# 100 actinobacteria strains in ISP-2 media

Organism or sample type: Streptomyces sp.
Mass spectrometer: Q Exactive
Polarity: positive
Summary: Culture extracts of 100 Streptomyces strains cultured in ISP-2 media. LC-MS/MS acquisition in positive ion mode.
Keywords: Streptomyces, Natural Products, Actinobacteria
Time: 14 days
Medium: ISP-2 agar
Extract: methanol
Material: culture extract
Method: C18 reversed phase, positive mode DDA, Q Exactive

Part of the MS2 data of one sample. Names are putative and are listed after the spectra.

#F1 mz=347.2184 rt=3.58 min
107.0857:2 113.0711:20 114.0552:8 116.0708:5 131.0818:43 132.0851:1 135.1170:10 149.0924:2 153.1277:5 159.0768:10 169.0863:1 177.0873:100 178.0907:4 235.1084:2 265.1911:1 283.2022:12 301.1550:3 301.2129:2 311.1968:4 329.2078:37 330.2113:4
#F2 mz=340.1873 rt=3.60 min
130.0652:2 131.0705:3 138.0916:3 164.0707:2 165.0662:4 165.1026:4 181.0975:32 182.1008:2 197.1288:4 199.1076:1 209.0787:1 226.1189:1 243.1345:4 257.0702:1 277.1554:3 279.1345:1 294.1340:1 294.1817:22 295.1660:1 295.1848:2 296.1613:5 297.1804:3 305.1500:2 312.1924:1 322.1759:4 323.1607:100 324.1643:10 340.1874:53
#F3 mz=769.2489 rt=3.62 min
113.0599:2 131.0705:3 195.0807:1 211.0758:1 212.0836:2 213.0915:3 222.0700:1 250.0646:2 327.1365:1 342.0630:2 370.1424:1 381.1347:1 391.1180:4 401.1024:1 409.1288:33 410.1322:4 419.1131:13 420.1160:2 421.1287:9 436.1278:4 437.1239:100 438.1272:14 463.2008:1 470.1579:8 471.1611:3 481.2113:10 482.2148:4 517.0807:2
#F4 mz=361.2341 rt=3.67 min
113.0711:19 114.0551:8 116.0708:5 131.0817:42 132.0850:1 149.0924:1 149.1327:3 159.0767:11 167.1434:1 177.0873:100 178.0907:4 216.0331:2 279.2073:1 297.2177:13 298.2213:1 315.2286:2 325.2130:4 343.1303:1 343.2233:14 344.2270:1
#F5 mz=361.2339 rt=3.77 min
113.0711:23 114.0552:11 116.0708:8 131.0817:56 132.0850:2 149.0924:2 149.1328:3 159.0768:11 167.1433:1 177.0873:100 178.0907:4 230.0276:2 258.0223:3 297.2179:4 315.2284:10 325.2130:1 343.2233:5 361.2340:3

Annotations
F1 (347.2184): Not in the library, but it fragments like 3-hydroxydecanoyl threonine (CCCCCCCC(O)CC(=O)NC(C(=O)O)C(C)O) offset by +57.0215 = +C2H3NO. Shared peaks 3, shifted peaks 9. So [M+H]+ of C16H30N2O6. Treat the relationship as a lead only.
Assigned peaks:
- 329.2078 C16H29N2O5+ (H2O lost)
- 311.1968 C16H27N2O4+ (2 H2O lost)
- 301.2129 C15H29N2O4+ (CH2O2 lost)
- 283.2022 C15H27N2O3+ (CH2O2 + H2O lost)
- 177.0873 C6H13N2O4+
- 159.0768 C6H11N2O3+
- 153.1277 C10H17O+
- 135.1170 C10H15+
- 131.0818 C5H11N2O2+
- 114.0552 C5H8NO2+
- 113.0711 C5H9N2O+
- 107.0857 C8H11+
F2 (340.1873): C16H26N3O5+; most likely C16H25N3O5 as [M+H]+. No structure assigned.
Assigned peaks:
- 340.1874 C16H26N3O5+ (precursor)
- 323.1607 C16H23N2O5+ (NH3 lost)
- 296.1613 C14H22N3O4+ (C2H4O lost)
- 294.1817 C15H24N3O3+ (CH2O2 lost)
- 243.1345 C11H19N2O4+ (C5H7NO lost)
- 197.1288 C10H17N2O2+
- 181.0975 C9H13N2O2+
- 165.1026 C9H13N2O+
- 165.0662 C8H9N2O2+
F3 (769.2489): Unassigned.
F4 (361.2341): Level 3: related to the [M+H]+ ion of 3-hydroxyundecanoyl glutamic acid, CCCCCCCCC(O)CC(=O)NC(CCC(=O)O)C(=O)O, with +CH3N (+29.0265 Da). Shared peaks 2, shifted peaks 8. So [M+H]+ of C17H32N2O6. The scaffold is a hypothesis.
Assigned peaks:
- 343.2233 C17H31N2O5+ (H2O lost)
- 325.2130 C17H29N2O4+ (2 H2O lost)
- 315.2286 C16H31N2O4+ (CH2O2 lost)
- 177.0873 C6H13N2O4+
- 167.1434 C11H19O+
- 159.0767 C6H11N2O3+
- 149.1327 C11H17+
- 131.0817 C5H11N2O2+
- 114.0551 C5H8NO2+
- 113.0711 C5H9N2O+
F5 (361.2339): Level 3: related to the [M+H]+ ion of 3-hydroxyundecanoyl glutamic acid, CCCCCCCCC(O)CC(=O)NC(CCC(=O)O)C(=O)O, with +CH3N (+29.0265 Da). 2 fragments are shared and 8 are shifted. So [M+H]+ of C17H32N2O6. Treat the relationship as a lead only.
Assigned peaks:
- 361.2340 C17H33N2O6+ (precursor)
- 343.2233 C17H31N2O5+ (H2O lost)
- 325.2130 C17H29N2O4+ (2 H2O lost)
- 315.2284 C16H31N2O4+ (CH2O2 lost)
- 177.0873 C6H13N2O4+
- 167.1433 C11H19O+
- 159.0768 C6H11N2O3+
- 149.1328 C11H17+
- 131.0817 C5H11N2O2+
- 114.0552 C5H8NO2+
- 113.0711 C5H9N2O+
